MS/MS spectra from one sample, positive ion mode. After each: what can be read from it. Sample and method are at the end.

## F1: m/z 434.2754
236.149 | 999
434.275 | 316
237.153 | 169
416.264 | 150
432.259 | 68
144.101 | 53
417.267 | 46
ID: Peaks explained: 416.264 C21H38NO7+, 144.101 C7H14NO2+. Formula C21H39NO8 ([M+H]+), rings plus double bonds: 3. No structure assigned. RT = 4.5 min

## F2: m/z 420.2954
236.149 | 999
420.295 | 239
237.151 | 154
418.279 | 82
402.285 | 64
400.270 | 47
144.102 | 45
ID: Main product ions: 402.285 C21H40NO6+, 144.102 C7H14NO2+. Ion C21H42NO7+; neutral C21H41NO7, RDBE 2; structure open. RT = 4.6 min

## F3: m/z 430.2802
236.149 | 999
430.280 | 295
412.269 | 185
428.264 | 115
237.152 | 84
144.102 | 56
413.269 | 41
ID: Fragment formulas: 412.269 C22H38NO6+, 144.102 C7H14NO2+. Likely formula C22H39NO7 ([M+H]+, ion C22H40NO7+). RT = 4.6 min

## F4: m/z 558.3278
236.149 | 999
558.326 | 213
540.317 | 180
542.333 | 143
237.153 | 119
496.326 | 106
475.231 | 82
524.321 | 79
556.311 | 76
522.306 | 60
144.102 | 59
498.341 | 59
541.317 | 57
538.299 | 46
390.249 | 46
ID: Main product ions: 540.317 C28H46NO9+, 496.326 C27H46NO7+. Formula only (level 4): ion C28H48NO10+; adduct uncertain. RT = 4.6 min

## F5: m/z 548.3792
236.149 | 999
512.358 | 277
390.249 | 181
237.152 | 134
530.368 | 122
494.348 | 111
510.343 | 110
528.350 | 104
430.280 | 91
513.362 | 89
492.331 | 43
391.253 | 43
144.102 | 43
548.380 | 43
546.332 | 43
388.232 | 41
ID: Assigned ions: 530.368 C28H52NO8+, 512.358 C28H50NO7+, 494.348 C28H48NO6+, 390.249 C19H36NO7+. Likely formula C28H53NO9 ([M+H]+, ion C28H54NO9+). RT = 4.7 min

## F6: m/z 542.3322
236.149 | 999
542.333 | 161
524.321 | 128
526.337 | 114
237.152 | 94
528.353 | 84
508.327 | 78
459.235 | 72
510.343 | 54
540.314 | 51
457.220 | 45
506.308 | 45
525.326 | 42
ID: Formula C28H47NO9 ([M+H]+), rings plus double bonds: 6. No structure assigned. RT = 4.9 min

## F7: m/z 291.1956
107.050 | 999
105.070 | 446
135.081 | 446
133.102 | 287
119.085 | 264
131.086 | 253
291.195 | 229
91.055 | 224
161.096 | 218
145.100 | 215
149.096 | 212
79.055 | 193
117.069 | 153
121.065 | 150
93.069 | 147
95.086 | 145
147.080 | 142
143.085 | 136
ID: Fragment formulas: 135.081 C9H11O+, 107.050 C7H7O+, 105.070 C8H9+. Composition C18H27O3+; not identified further. RT = 5.2 min

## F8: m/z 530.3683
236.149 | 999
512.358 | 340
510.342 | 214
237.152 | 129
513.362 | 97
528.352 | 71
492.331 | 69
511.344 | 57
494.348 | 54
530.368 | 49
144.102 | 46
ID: Fragment formulas: 512.358 C28H50NO7+, 494.348 C28H48NO6+, 144.102 C7H14NO2+. Likely formula C28H51NO8 ([M+H]+, ion C28H52NO8+). RT = 5.2 min

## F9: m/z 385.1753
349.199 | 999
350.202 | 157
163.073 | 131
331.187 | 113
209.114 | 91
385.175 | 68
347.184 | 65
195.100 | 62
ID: Fragment formulas: 349.199 C18H30NaO5+, 209.114 C10H18NaO3+, 163.073 C8H12NaO2+. Likely formula C18H31ClO5 ([M+Na]+, ion C18H31ClNaO5+). RT = 5.3 min

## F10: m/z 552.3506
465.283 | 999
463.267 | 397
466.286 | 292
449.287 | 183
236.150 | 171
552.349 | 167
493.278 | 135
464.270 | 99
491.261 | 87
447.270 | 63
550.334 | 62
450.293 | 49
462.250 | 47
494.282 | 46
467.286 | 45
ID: Likely formula C28H51NO8 ([M+Na]+, ion C28H51NNaO8+). Another ion of the same compound would help confirm this. RT = 5.4 min

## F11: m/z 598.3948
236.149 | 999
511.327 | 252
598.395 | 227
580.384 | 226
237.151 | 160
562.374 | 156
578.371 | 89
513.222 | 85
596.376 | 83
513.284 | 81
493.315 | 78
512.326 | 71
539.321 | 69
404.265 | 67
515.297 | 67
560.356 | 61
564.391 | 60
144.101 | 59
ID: Main product ions: 580.384 C32H54NO8+, 511.327 C28H47O8+. Tentative composition C32H56NO9+. RT = 5.4 min

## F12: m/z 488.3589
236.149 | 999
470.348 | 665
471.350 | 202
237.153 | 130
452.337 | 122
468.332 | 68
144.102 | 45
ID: Main product ions: 470.348 C26H48NO6+, 452.337 C26H46NO5+. Tentative composition C26H50NO7+. RT = 5.5 min

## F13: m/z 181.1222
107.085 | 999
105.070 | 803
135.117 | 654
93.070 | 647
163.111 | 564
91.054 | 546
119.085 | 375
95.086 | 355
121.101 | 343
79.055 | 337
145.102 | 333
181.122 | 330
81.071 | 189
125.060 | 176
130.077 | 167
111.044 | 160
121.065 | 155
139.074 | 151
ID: Peaks explained: 135.117 C10H15+, 107.085 C8H11+, 105.070 C8H9+. Likely formula C11H16O2 ([M+H]+, ion C11H17O2+). RT = 5.5 min.
Ranked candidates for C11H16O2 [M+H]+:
Dihydroactinidiolide, CC1(C)CCCC2(C)OC(=O)C=C12, p=14%
other, p=86%

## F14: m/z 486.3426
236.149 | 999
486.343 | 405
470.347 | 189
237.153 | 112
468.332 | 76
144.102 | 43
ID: Fragment formulas: 468.332 C26H46NO6+, 144.102 C7H14NO2+. Tentative composition C26H48NO7+. RT = 5.6 min

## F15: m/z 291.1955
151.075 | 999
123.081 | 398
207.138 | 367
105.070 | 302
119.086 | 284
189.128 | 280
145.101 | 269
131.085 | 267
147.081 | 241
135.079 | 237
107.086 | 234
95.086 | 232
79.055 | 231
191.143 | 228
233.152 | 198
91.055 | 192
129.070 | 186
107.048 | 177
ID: Fragment formulas: 151.075 C9H11O2+, 123.081 C8H11O+. Composition C18H27O3+; not identified further. RT = 5.7 min

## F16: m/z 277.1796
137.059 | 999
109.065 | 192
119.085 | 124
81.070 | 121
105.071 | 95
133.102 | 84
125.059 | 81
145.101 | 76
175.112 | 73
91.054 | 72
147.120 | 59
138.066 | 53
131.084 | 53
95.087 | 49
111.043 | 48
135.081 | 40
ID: Fragments: 137.059 C8H9O2+, 109.065 C7H9O+. Composition C17H25O3+; not identified further. RT = 5.8 min

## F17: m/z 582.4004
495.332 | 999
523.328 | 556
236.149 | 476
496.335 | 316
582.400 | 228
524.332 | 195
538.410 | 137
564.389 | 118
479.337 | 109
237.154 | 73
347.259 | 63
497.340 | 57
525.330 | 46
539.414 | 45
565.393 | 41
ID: Fragments: 538.410 C31H56NO6+, 523.328 C29H47O8+, 495.332 C28H47O7+. The ion is best explained as C32H56NO8+. RT = 5.9 min

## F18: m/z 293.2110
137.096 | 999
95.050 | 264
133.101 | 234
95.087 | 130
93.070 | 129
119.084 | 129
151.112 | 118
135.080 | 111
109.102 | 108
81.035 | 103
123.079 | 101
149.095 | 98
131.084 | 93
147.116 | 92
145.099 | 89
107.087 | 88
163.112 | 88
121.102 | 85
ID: Assigned ions: 137.096 C9H13O+, 133.101 C10H13+, 95.050 C6H7O+, 93.070 C7H9+. Composition C18H29O3+; not identified further. RT = 6.1 min

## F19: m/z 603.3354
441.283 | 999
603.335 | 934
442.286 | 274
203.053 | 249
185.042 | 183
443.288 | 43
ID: Fragment formulas: 203.053 C6H12NaO6+, 185.042 C6H10NaO5+. Likely formula C28H52O12 ([M+Na]+, ion C28H52NaO12+). RT = 6.7 min

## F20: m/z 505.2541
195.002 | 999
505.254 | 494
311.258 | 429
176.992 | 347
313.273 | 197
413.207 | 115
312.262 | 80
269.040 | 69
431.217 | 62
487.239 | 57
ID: Fragment formulas: 311.258 C19H35O3+, 195.002 C3H9NaO6P+, 176.992 C3H7NaO5P+. Lipid LPG 16:1 (C22H43O9P, [M+Na]+); chains and positions are not fixed. RT = 7.3 min

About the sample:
Source: Ulva
Mass spectrometer: maXis
Study design: Untargeted LC-MS/MS profiling of extracts from different seaweed species collected in Hawaii. The design compares species; there are no interventions.
Preparation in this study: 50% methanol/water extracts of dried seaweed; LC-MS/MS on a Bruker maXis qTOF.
This injection: material: seaweed thallus; extract: 50% methanol/water
Project: Macroalgae samples from Kona, HI
MassIVE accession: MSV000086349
